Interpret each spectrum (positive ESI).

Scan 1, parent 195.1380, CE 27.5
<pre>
69.0707 / 56 C5H9+ loss of C7H10O2
79.0550 / 46 C6H7+ loss of C6H12O2
81.0706 / 49 C6H9+ loss of C6H10O2
93.0705 / 67 C7H9+ loss of C5H10O2
107.0496 / 53 C7H7O+ loss of C5H12O
107.0860 / 49 C8H11+ loss of C4H8O2
123.0807 / 100 C8H11O+ loss of C4H8O
135.1168 / 54 C10H15+ loss of C2H4O2
177.0544 / 49
177.1276 / 43 C12H17O+ loss of H2O
</pre>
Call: Likely formula C12H18O2 ([M+H]+, ion C12H19O2+).

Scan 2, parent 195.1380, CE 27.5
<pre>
67.0551 / 54 C5H7+ loss of C7H12O2
79.0549 / 49 C6H7+ loss of C6H12O2
81.0706 / 100 C6H9+ loss of C6H10O2
91.0548 / 35 C7H7+ loss of C5H12O2
93.0704 / 65 C7H9+ loss of C5H10O2
95.0860 / 42 C7H11+ loss of C5H8O2
107.0496 / 38 C7H7O+ loss of C5H12O
107.0859 / 31 C8H11+ loss of C4H8O2
135.1169 / 41 C10H15+ loss of C2H4O2
177.0548 / 32
</pre>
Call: Composition C12H19O2+; not identified further.

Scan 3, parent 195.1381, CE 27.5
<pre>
67.0551 / 63 C5H7+ loss of C7H12O2
69.0707 / 22 C5H9+ loss of C7H10O2
79.0549 / 48 C6H7+ loss of C6H12O2
81.0706 / 100 C6H9+ loss of C6H10O2
91.0548 / 31 C7H7+ loss of C5H12O2
93.0704 / 70 C7H9+ loss of C5H10O2
95.0861 / 36 C7H11+ loss of C5H8O2
107.0859 / 33 C8H11+ loss of C4H8O2
135.1170 / 33 C10H15+ loss of C2H4O2
195.1381 / 21 precursor
</pre>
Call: Composition C12H19O2+; not identified further.

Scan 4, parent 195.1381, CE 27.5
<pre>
67.0551 / 61 C5H7+ loss of C7H12O2
79.0549 / 48 C6H7+ loss of C6H12O2
81.0706 / 100 C6H9+ loss of C6H10O2
91.0548 / 34 C7H7+ loss of C5H12O2
93.0705 / 68 C7H9+ loss of C5H10O2
95.0861 / 51 C7H11+ loss of C5H8O2
107.0860 / 36 C8H11+ loss of C4H8O2
135.1171 / 39 C10H15+ loss of C2H4O2
139.1117 / 33 C9H15O+ loss of C3H4O
195.1383 / 26 precursor
</pre>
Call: Composition C12H19O2+; not identified further.

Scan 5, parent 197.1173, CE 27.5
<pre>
91.0548 / 16 C7H7+ loss of C4H10O3
93.0705 / 18 C7H9+ loss of C4H8O3
105.0703 / 30 C8H9+ loss of C3H8O3
107.0860 / 100 C8H11+ loss of C3H6O3
133.1013 / 62 C10H13+ loss of CH2O2 + H2O
151.1119 / 19 C10H15O+ loss of CH2O2
161.0963 / 17 C11H13O+ loss of 2 H2O
167.1069 / 26
179.1068 / 43 C11H15O2+ loss of H2O
197.1174 / 50 precursor
</pre>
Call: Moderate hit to Loliolide, CC1(C)CC(O)CC2(C)OC(=O)C=C12; C11H16O3 as [M+H]+. The formula is firmer than the structure. Compound class: Benzofurans.

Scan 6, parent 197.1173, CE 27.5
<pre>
91.0548 / 25 C7H7+ loss of C4H10O3
105.0703 / 35 C8H9+ loss of C3H8O3
107.0859 / 66 C8H11+ loss of C3H6O3
133.1013 / 72 C10H13+ loss of CH2O2 + H2O
135.1169 / 55 C10H15+ loss of CH2O3
150.9689 / 25
151.0390 / 27
161.0962 / 34 C11H13O+ loss of 2 H2O
179.1067 / 100 C11H15O2+ loss of H2O
197.1173 / 64 precursor
</pre>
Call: Tentative: Loliolide (C11H16O3, [M+H]+), CC1(C)CC(O)CC2(C)OC(=O)C=C12, or a close isomer. Compound class: Benzofurans.

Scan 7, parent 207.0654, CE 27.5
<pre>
65.0394 / 9 C5H5+ loss of C6H6O4
91.0549 / 99 C7H7+ benzyl/tropylium
119.0495 / 100 C8H7O+ loss of C3H4O3
147.0442 / 72 C9H7O2+ coumaroyl acylium
149.0235 / 13 C8H5O3+ loss of C3H6O
164.0470 / 10
175.0392 / 81 C10H7O3+ loss of CH4O
179.0705 / 13 C10H11O3+ loss of CO
192.0419 / 15 C10H8O4+•
207.0654 / 47 precursor
</pre>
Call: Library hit: Sinapic acid; C11H12O5; [M+H-H2O]+; COc1cc(C=CC(=O)O)cc(OC)c1O. Belongs to Phenylpropanoids and polyketides / Cinnamic acids and derivatives.

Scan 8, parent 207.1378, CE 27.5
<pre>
67.0550 / 31 C5H7+ loss of C8H12O2
91.0548 / 21 C7H7+ loss of C6H12O2
95.0860 / 100 C7H11+ loss of C6H8O2
105.0703 / 21 C8H9+ loss of C5H10O2
107.0859 / 22 C8H11+ loss of C5H8O2
119.0858 / 35 C9H11+ loss of C4H8O2
123.0806 / 68 C8H11O+ loss of C5H8O
149.0962 / 39 C10H13O+ loss of C3H6O
161.1325 / 23 C12H17+ loss of CH2O2
207.1379 / 30 precursor
</pre>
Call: Composition C13H19O2+; not identified further.
Candidates for C13H18O2 [M+H]+, with the chance of each: 4-Oxo-b-ionone, CC(=O)C=CC1=C(C)C(=O)CCC1(C)C (0.08); 3,5,5-trimethyl-4-[(E)-3-oxobut-1-enyl]cyclohex-2-en-1-one, CC(=O)C=CC1C(C)=CC(=O)CC1(C)C (0.05); something else (0.87)

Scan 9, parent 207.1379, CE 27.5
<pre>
67.0551 / 34 C5H7+ loss of C8H12O2
91.0548 / 20 C7H7+ loss of C6H12O2
95.0861 / 100 C7H11+ loss of C6H8O2
119.0858 / 28 C9H11+ loss of C4H8O2
121.1014 / 18 C9H13+ loss of C4H6O2
123.0807 / 70 C8H11O+ loss of C5H8O
149.0962 / 43 C10H13O+ loss of C3H6O
161.1327 / 25 C12H17+ loss of CH2O2
189.1275 / 23 C13H17O+ loss of H2O
207.1380 / 41 precursor
</pre>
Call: Composition C13H19O2+; not identified further.
Candidates for C13H18O2 [M+H]+, with the chance of each: 4-Oxo-b-ionone, CC(=O)C=CC1=C(C)C(=O)CCC1(C)C (0.08); 3,5,5-trimethyl-4-[(E)-3-oxobut-1-enyl]cyclohex-2-en-1-one, CC(=O)C=CC1C(C)=CC(=O)CC1(C)C (0.05); something else (0.87)

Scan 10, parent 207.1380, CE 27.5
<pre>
67.0551 / 30 C5H7+ loss of C8H12O2
79.0549 / 50 C6H7+ loss of C7H12O2
81.0706 / 26 C6H9+ loss of C7H10O2
91.0548 / 60 C7H7+ loss of C6H12O2
93.0705 / 100 C7H9+ loss of C6H10O2
95.0497 / 19 C6H7O+ loss of C7H12O
105.0703 / 32 C8H9+ loss of C5H10O2
147.1169 / 54 C11H15+ loss of C2H4O2
171.1171 / 21 C13H15+ loss of 2 H2O
207.1381 / 22 precursor
</pre>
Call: Composition C13H19O2+; not identified further.

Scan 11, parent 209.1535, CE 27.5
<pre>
81.0705 / 29 C6H9+ loss of C7H12O2
93.0703 / 38 C7H9+ loss of C6H12O2
95.0860 / 29 C7H11+ loss of C6H10O2
107.0859 / 57 C8H11+ loss of C5H10O2
121.1014 / 37 C9H13+ loss of C4H8O2
133.1012 / 26 C10H13+ loss of C3H8O2
149.0961 / 100 C10H13O+ loss of C3H8O
151.1117 / 50 C10H15O+ loss of C3H6O
191.1430 / 36 C13H19O+ loss of H2O
209.1535 / 59 precursor
</pre>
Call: Composition C13H21O2+; not identified further.

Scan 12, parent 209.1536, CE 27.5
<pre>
81.0705 / 24 C6H9+ loss of C7H12O2
93.0704 / 26 C7H9+ loss of C6H12O2
99.0810 / 23 C6H11O+ loss of C7H10O
107.0860 / 44 C8H11+ loss of C5H10O2
121.1015 / 25 C9H13+ loss of C4H8O2
149.0962 / 100 C10H13O+ loss of C3H8O
149.1326 / 23 C11H17+ loss of C2H4O2
151.1118 / 48 C10H15O+ loss of C3H6O
191.1431 / 35 C13H19O+ loss of H2O
209.1537 / 61 precursor
</pre>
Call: Composition C13H21O2+; not identified further.

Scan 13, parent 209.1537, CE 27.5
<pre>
81.0706 / 26 C6H9+ loss of C7H12O2
93.0705 / 30 C7H9+ loss of C6H12O2
95.0861 / 25 C7H11+ loss of C6H10O2
107.0860 / 53 C8H11+ loss of C5H10O2
121.1014 / 34 C9H13+ loss of C4H8O2
149.0963 / 100 C10H13O+ loss of C3H8O
149.1325 / 29 C11H17+ loss of C2H4O2
151.1118 / 56 C10H15O+ loss of C3H6O
191.1431 / 42 C13H19O+ loss of H2O
209.1537 / 62 precursor
</pre>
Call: Composition C13H21O2+; not identified further.

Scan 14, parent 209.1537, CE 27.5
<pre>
55.0551 / 27 C4H7+ loss of C9H14O2
69.0343 / 25 C4H5O+ loss of C9H16O
107.0860 / 41 C8H11+ loss of C5H10O2
121.1014 / 28 C9H13+ loss of C4H8O2
125.0963 / 100 C8H13O+ loss of C5H8O
149.0962 / 68 C10H13O+ loss of C3H8O
151.1118 / 40 C10H15O+ loss of C3H6O
153.0912 / 24 C9H13O2+ loss of C4H8
191.1432 / 32 C13H19O+ loss of H2O
209.1537 / 60 precursor
</pre>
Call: Composition C13H21O2+; not identified further.

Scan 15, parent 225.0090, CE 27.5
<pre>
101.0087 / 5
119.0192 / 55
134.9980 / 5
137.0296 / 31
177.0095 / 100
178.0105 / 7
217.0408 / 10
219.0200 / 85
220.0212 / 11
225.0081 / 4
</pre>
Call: No annotation.

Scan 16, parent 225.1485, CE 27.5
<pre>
83.0499 / 60 C5H7O+ loss of C8H14O2
95.0861 / 14 C7H11+ loss of C6H10O3
99.0809 / 19 C6H11O+ loss of C7H10O2
107.0861 / 14 C8H11+ loss of C5H10O3
109.0652 / 47 C7H9O+ loss of C6H12O2
111.0445 / 25 C6H7O2+ loss of C7H14O
123.0807 / 100 C8H11O+ loss of C5H10O2
125.0965 / 13 C8H13O+ loss of C5H8O2
207.1380 / 21 C13H19O2+ loss of H2O
225.1485 / 17 precursor
</pre>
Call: Composition C13H21O3+; not identified further.

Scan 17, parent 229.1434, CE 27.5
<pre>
55.0551 / 8 C4H7+ loss of C8H14O4
57.0344 / 19 C3H5O+ loss of C9H16O3
67.0551 / 100 C5H7+ loss of C7H14O4
81.0706 / 13 C6H9+ loss of C6H12O4
83.0862 / 6 C6H11+ loss of C6H10O4
91.0548 / 5 C7H7+ loss of C5H14O4
109.1016 / 88 C8H13+ loss of C4H8O4
119.0857 / 6 C9H11+ loss of C3H10O4
173.1175 / 24 C9H17O3+ loss of C3H4O
229.1423 / 22 precursor
</pre>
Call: Likely formula C12H20O4 ([M+H]+, ion C12H21O4+).

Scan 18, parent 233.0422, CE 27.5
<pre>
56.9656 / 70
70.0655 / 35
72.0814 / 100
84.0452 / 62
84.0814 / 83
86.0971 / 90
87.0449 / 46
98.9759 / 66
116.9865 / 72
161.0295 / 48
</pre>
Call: No confident match or formula.

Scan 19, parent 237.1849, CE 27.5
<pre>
81.0706 / 100 C6H9+ loss of C9H16O2
91.0548 / 45 C7H7+ loss of C8H18O2
93.0705 / 77 C7H9+ loss of C8H16O2
95.0861 / 55 C7H11+ loss of C8H14O2
105.0703 / 79 C8H9+ loss of C7H16O2
107.0860 / 60 C8H11+ loss of C7H14O2
133.1014 / 98 C10H13+ loss of C5H12O2
151.1120 / 65 C10H15O+ loss of C5H10O
219.1746 / 49 C15H23O+ loss of H2O
237.1853 / 68 precursor
</pre>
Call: Composition C15H25O2+; not identified further.

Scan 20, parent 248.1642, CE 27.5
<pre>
69.0707 / 10 C5H9+ loss of C10H13NO2
72.0815 / 11 C4H10N+ loss of C11H12O2
86.0970 / 71 C5H12N+ loss of C10H10O2
91.0548 / 28 C7H7+ loss of C8H15NO2
105.0703 / 34 C8H9+ loss of C7H13NO2
119.0857 / 39 C9H11+ loss of C6H11NO2
147.1168 / 58 C11H15+ loss of C4H7NO2
202.1435 / 18
207.1380 / 18 C13H19O2+ loss of C2H3N
248.1650 / 100 precursor
</pre>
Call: Composition C15H22NO2+; not identified further.

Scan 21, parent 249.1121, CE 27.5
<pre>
128.0622 / 9 C10H8+•
129.0701 / 21 C10H9+ loss of C4H8O4
131.0857 / 17 C10H11+ loss of C4H6O4
141.0699 / 9 C11H9+ loss of C3H8O4
144.0572 / 9 C10H8O+•
157.0650 / 10 C11H9O+ loss of C3H8O3
159.0806 / 28 C11H11O+ loss of C3H6O3
187.0755 / 19 C12H11O2+ loss of C2H6O2
204.0785 / 13 C12H12O3+•
249.1123 / 100 precursor
</pre>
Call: Composition C14H17O4+; not identified further.

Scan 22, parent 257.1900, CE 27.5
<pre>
117.0702 / 36 C9H9+ loss of C9H16O
129.0701 / 36 C10H9+ loss of C8H16O
131.0856 / 33 C10H11+ loss of C8H14O
143.0857 / 26 C11H11+ loss of C7H14O
145.1013 / 59 C11H13+ loss of C7H12O
157.1013 / 25 C12H13+ loss of C6H12O
159.1170 / 41 C12H15+ loss of C6H10O
185.1326 / 86 C14H17+ loss of C4H8O
239.1797 / 31 C18H23+ loss of H2O
257.1902 / 100 precursor
</pre>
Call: Composition C18H25O+; not identified further.

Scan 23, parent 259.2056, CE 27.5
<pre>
91.0548 / 57 C7H7+ loss of C11H20O
105.0703 / 85 C8H9+ loss of C10H18O
117.0701 / 62 C9H9+ loss of C9H18O
131.0856 / 72 C10H11+ loss of C8H16O
133.1012 / 62 C10H13+ loss of C8H14O
145.1011 / 58 C11H13+ loss of C7H14O
159.1169 / 94 C12H15+ loss of C6H12O
173.1326 / 58 C13H17+ loss of C5H10O
187.1482 / 63 C14H19+ loss of C4H8O
259.2055 / 100 precursor
</pre>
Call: Composition C18H27O+; not identified further. Likely class: Fatty Acyls.

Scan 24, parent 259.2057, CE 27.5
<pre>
91.0548 / 47 C7H7+ loss of C11H20O
105.0703 / 86 C8H9+ loss of C10H18O
117.0702 / 42 C9H9+ loss of C9H18O
119.0859 / 50 C9H11+ loss of C9H16O
131.0857 / 45 C10H11+ loss of C8H16O
133.1014 / 41 C10H13+ loss of C8H14O
145.1013 / 39 C11H13+ loss of C7H14O
159.1169 / 48 C12H15+ loss of C6H12O
241.1952 / 38 C18H25+ loss of H2O
259.2057 / 100 precursor
</pre>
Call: Composition C18H27O+; not identified further. Likely class: Fatty Acyls.

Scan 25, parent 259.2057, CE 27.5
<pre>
69.0706 / 29 C5H9+ loss of C13H18O
85.0654 / 21 C5H9O+ loss of C13H18
119.0858 / 47 C9H11+ loss of C9H16O
123.1170 / 24 C9H15+ loss of C9H12O
133.1011 / 31 C10H13+ loss of C8H14O
145.1011 / 29 C11H13+ loss of C7H14O
161.1326 / 30 C12H17+ loss of C6H10O
175.1483 / 79 C13H19+ loss of C5H8O
201.1640 / 21 C15H21+ loss of C3H6O
259.2059 / 100 precursor
</pre>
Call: Composition C18H27O+; not identified further. Likely class: Prenol lipids.

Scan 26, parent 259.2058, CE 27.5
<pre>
69.0708 / 35 C5H9+ loss of C13H18O
105.0704 / 29 C8H9+ loss of C10H18O
119.0860 / 56 C9H11+ loss of C9H16O
123.1169 / 25 C9H15+ loss of C9H12O
133.1017 / 34 C10H13+ loss of C8H14O
145.1014 / 38 C11H13+ loss of C7H14O
159.1172 / 32 C12H15+ loss of C6H12O
161.1326 / 29 C12H17+ loss of C6H10O
175.1483 / 94 C13H19+ loss of C5H8O
259.2058 / 100 precursor
</pre>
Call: Composition C18H27O+; not identified further. Likely class: Prenol lipids.

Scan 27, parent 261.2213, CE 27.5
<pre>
67.0551 / 50 C5H7+ loss of C13H22O
79.0549 / 64 C6H7+ loss of C12H22O
81.0706 / 60 C6H9+ loss of C12H20O
93.0704 / 79 C7H9+ loss of C11H20O
95.0861 / 39 C7H11+ loss of C11H18O
107.0860 / 51 C8H11+ loss of C10H18O
121.1015 / 49 C9H13+ loss of C9H16O
135.1169 / 36 C10H15+ loss of C8H14O
243.2109 / 38 C18H27+ loss of H2O
261.2214 / 100 precursor
</pre>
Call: Composition C18H29O+; not identified further.

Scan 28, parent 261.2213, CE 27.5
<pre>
67.0550 / 45 C5H7+ loss of C13H22O
79.0549 / 64 C6H7+ loss of C12H22O
81.0705 / 52 C6H9+ loss of C12H20O
93.0704 / 83 C7H9+ loss of C11H20O
95.0861 / 39 C7H11+ loss of C11H18O
107.0859 / 50 C8H11+ loss of C10H18O
121.1014 / 48 C9H13+ loss of C9H16O
135.1169 / 36 C10H15+ loss of C8H14O
243.2109 / 34 C18H27+ loss of H2O
261.2213 / 100 precursor
</pre>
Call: Composition C18H29O+; not identified further.

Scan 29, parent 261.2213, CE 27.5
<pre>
67.0550 / 44 C5H7+ loss of C13H22O
79.0549 / 62 C6H7+ loss of C12H22O
81.0705 / 52 C6H9+ loss of C12H20O
93.0704 / 85 C7H9+ loss of C11H20O
95.0860 / 40 C7H11+ loss of C11H18O
107.0859 / 50 C8H11+ loss of C10H18O
121.1014 / 44 C9H13+ loss of C9H16O
135.1169 / 36 C10H15+ loss of C8H14O
243.2107 / 32 C18H27+ loss of H2O
261.2213 / 100 precursor
</pre>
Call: Composition C18H29O+; not identified further.

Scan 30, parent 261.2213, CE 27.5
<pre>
67.0551 / 46 C5H7+ loss of C13H22O
79.0549 / 62 C6H7+ loss of C12H22O
81.0706 / 52 C6H9+ loss of C12H20O
91.0548 / 32 C7H7+ loss of C11H22O
93.0704 / 77 C7H9+ loss of C11H20O
95.0860 / 36 C7H11+ loss of C11H18O
107.0859 / 50 C8H11+ loss of C10H18O
121.1014 / 44 C9H13+ loss of C9H16O
135.1169 / 38 C10H15+ loss of C8H14O
261.2214 / 100 precursor
</pre>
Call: Composition C18H29O+; not identified further.

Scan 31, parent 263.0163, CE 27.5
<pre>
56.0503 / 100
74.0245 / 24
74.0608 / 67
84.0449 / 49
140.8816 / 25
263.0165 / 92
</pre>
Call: No confident match or formula.

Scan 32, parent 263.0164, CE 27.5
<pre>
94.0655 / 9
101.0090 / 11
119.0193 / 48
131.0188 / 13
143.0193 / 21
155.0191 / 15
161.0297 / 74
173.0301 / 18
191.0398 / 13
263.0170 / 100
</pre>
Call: No annotation.

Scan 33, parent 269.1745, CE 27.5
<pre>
57.0344 / 33 C3H5O+
67.0550 / 82 C5H7+
69.0707 / 31 C5H9+
79.0549 / 51 C6H7+ loss of C9H18O4
81.0705 / 100 C6H9+ loss of C9H16O4
93.0704 / 77 C7H9+ loss of C8H16O4
95.0861 / 29 C7H11+ loss of C8H14O4
107.0859 / 38 C8H11+ loss of C7H14O4
149.1325 / 44 C11H17+ loss of C4H8O4
269.1743 / 48 precursor
</pre>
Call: Composition C15H25O4+; not identified further.

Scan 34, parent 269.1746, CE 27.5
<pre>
57.0344 / 44 C3H5O+
67.0551 / 72 C5H7+
69.0706 / 32 C5H9+
79.0549 / 47 C6H7+ loss of C9H18O4
81.0706 / 100 C6H9+ loss of C9H16O4
93.0704 / 78 C7H9+ loss of C8H16O4
95.0861 / 28 C7H11+ loss of C8H14O4
107.0859 / 38 C8H11+ loss of C7H14O4
149.1327 / 49 C11H17+ loss of C4H8O4
269.1746 / 32 precursor
</pre>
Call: Composition C15H25O4+; not identified further.

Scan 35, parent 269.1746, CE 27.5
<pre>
57.0344 / 29 C3H5O+
67.0550 / 72 C5H7+
69.0707 / 27 C5H9+
79.0549 / 48 C6H7+ loss of C9H18O4
81.0706 / 100 C6H9+ loss of C9H16O4
91.0548 / 24 C7H7+ loss of C8H18O4
93.0704 / 65 C7H9+ loss of C8H16O4
107.0859 / 33 C8H11+ loss of C7H14O4
149.1327 / 42 C11H17+ loss of C4H8O4
269.1747 / 44 precursor
</pre>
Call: Composition C15H25O4+; not identified further.

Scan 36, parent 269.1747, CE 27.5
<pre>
57.0344 / 36 C3H5O+
67.0551 / 77 C5H7+
69.0707 / 33 C5H9+
79.0549 / 46 C6H7+ loss of C9H18O4
81.0706 / 100 C6H9+ loss of C9H16O4
93.0704 / 76 C7H9+ loss of C8H16O4
95.0862 / 24 C7H11+ loss of C8H14O4
107.0860 / 39 C8H11+ loss of C7H14O4
149.1326 / 49 C11H17+ loss of C4H8O4
269.1748 / 38 precursor
</pre>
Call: Composition C15H25O4+; not identified further.

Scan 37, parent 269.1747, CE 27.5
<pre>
57.0344 / 30 C3H5O+
67.0551 / 74 C5H7+
69.0707 / 31 C5H9+
79.0549 / 44 C6H7+ loss of C9H18O4
81.0706 / 100 C6H9+ loss of C9H16O4
93.0704 / 65 C7H9+ loss of C8H16O4
95.0861 / 25 C7H11+ loss of C8H14O4
107.0859 / 33 C8H11+ loss of C7H14O4
149.1326 / 36 C11H17+ loss of C4H8O4
269.1746 / 40 precursor
</pre>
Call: Composition C15H25O4+; not identified further.

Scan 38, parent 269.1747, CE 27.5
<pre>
57.0344 / 33 C3H5O+
67.0551 / 84 C5H7+
69.0707 / 29 C5H9+
79.0549 / 52 C6H7+ loss of C9H18O4
81.0706 / 100 C6H9+ loss of C9H16O4
91.0548 / 26 C7H7+ loss of C8H18O4
93.0705 / 70 C7H9+ loss of C8H16O4
107.0859 / 36 C8H11+ loss of C7H14O4
149.1326 / 42 C11H17+ loss of C4H8O4
269.1742 / 44 precursor
</pre>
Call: Composition C15H25O4+; not identified further.

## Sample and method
Source given for the study: Wisteria sinensis
Acquired on: Q Exactive
Data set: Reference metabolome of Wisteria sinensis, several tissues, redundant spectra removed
